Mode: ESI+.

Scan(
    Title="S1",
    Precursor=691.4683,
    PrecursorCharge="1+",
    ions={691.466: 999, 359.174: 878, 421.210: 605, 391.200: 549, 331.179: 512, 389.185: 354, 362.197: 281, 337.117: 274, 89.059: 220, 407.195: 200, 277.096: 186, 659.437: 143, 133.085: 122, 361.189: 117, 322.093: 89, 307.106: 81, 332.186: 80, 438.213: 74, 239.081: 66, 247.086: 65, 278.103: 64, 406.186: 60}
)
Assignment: Unassigned. Retention 12.2 min.

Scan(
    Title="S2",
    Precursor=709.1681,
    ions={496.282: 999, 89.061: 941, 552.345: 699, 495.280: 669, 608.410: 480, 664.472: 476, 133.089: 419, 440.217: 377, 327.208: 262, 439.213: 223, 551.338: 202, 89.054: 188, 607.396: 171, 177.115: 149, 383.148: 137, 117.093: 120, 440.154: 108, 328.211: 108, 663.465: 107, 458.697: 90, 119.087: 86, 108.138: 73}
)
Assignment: No confident match or formula. Retention 12.1 min.

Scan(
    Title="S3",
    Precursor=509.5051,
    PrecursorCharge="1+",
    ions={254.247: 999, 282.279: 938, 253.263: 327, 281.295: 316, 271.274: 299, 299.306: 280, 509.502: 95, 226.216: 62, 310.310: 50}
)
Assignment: Likely formula C32H64N2O2 ([M+H]+, ion C32H65N2O2+). Class: Fatty Acyls. Confidence 0.93. Retention 12.4 min.
Ranked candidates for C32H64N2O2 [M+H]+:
  50% N-[2-(tetradecanoylamino)ethyl]hexadecanamide, CCCCCCCCCCCCCCCC(=O)NCCNC(=O)CCCCCCCCCCCCC
  50% other
Peaks:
  226.216 C14H28NO+
  253.263 C16H33N2+
  254.247 C16H32NO+
  271.274 C16H35N2O+
  281.295 C18H37N2+
  282.279 C18H36NO+
  299.306 C18H39N2O+
  310.310 C20H40NO+
  509.502 precursor

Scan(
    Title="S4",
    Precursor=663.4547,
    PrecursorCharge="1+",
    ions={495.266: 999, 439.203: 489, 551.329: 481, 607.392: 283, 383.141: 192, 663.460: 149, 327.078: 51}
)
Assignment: Neutral formula C42H63O4P ([M+H]+); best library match Tris(2,4-di-tert-butylphenyl)phosphate, SMILES CC(C)(C)c1ccc(OP(=O)(Oc2ccc(C(C)(C)C)cc2C(C)(C)C)Oc2ccc(C(C)(C)C)cc2C(C)(C)C)c(C(C)(C)C)c1. (Organic phosphoric acids and derivatives). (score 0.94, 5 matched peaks). Retention 13.1 min.
Peaks:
  383.141 C22H24O4P+
  439.203 C26H32O4P+
  495.266 C30H40O4P+
  551.329 C34H48O4P+
  607.392 C38H56O4P+ (loss of C4H8)
  663.460 precursor

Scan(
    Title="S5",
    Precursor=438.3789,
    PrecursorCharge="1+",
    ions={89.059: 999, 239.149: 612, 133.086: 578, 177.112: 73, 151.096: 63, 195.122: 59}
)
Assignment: Likely formula C23H48O6 ([M+NH4]+, ion C23H52NO6+). Class: Organooxygen compounds. Confidence 0.90. Retention 12.6 min.
Ranked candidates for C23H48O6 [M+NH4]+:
  13% 2-[2-[2-[2-(2-tridecoxyethoxy)ethoxy]ethoxy]ethoxy]ethanol, CCCCCCCCCCCCCOCCOCCOCCOCCOCCO
  8% CCCCCCCCCCCC(C)OCCOCCOCCOCCOCCO (in silico)
  3% CCCCCCCC(CCCCC)OCCOCCOCCOCCOCCO
  76% other
Peaks:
  151.096 C6H15O4+
  195.122 C8H19O5+
  239.149 C10H23O6+

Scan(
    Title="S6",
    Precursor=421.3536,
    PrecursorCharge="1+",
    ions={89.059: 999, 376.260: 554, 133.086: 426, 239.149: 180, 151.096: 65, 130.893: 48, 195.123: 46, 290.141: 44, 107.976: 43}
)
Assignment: Likely formula C23H48O6 ([M+H]+, ion C23H49O6+). Class: Organooxygen compounds. Confidence 0.95. Retention 12.4 min.
Ranked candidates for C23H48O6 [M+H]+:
  16% 2-[2-[2-[2-(2-tridecoxyethoxy)ethoxy]ethoxy]ethoxy]ethanol, CCCCCCCCCCCCCOCCOCCOCCOCCOCCO
  8% CCCCCCCCCCCC(C)OCCOCCOCCOCCOCCO (in silico)
  76% other
Peaks:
  151.096 C6H15O4+
  195.123 C8H19O5+
  239.149 C10H23O6+

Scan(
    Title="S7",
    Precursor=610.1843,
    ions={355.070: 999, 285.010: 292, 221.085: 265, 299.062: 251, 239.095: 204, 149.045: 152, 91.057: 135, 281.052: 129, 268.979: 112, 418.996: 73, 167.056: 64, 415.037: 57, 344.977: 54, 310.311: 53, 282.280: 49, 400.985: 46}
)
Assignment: Unknown. Retention 12.5 min.

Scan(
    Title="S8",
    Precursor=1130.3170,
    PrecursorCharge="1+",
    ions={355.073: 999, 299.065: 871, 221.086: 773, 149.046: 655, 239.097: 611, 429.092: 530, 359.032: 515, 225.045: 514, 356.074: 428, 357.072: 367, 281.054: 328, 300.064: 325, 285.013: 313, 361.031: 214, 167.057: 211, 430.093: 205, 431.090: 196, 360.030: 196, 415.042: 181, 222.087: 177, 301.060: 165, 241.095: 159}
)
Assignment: Not annotated. Retention 12.9 min.

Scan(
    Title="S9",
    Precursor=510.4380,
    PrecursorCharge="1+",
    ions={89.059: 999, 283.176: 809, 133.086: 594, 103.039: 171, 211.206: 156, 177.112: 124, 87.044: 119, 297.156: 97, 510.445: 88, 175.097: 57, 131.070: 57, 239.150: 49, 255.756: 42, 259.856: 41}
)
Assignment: Likely formula C27H56O7 ([M+NH4]+, ion C27H60NO7+). Confidence 0.95. Retention 12.2 min.
Ranked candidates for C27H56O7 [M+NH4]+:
  36% CCCCCCCCCCCCCCCOCCOCCOCCOCCOCCOCCO
  7% CCCCCCCCCCCCCC(C)OCCOCCOCCOCCOCCOCCO (in silico)
  57% other
Peaks:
  87.044 C4H7O2+
  103.039 C4H7O3+
  131.070 C6H11O3+
  175.097 C8H15O4+
  211.206 C14H27O+

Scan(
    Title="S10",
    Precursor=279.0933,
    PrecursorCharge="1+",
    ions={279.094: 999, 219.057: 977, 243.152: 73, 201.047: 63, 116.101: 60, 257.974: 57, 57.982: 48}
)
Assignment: Unassigned. Retention 11.7 min.

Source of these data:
Sample origin: Amycolatopsis japonicum
Acquired on: Orbitrap ID-X
Preparation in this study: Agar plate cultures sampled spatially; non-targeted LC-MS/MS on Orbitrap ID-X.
Sample: setting: agar plate
Study: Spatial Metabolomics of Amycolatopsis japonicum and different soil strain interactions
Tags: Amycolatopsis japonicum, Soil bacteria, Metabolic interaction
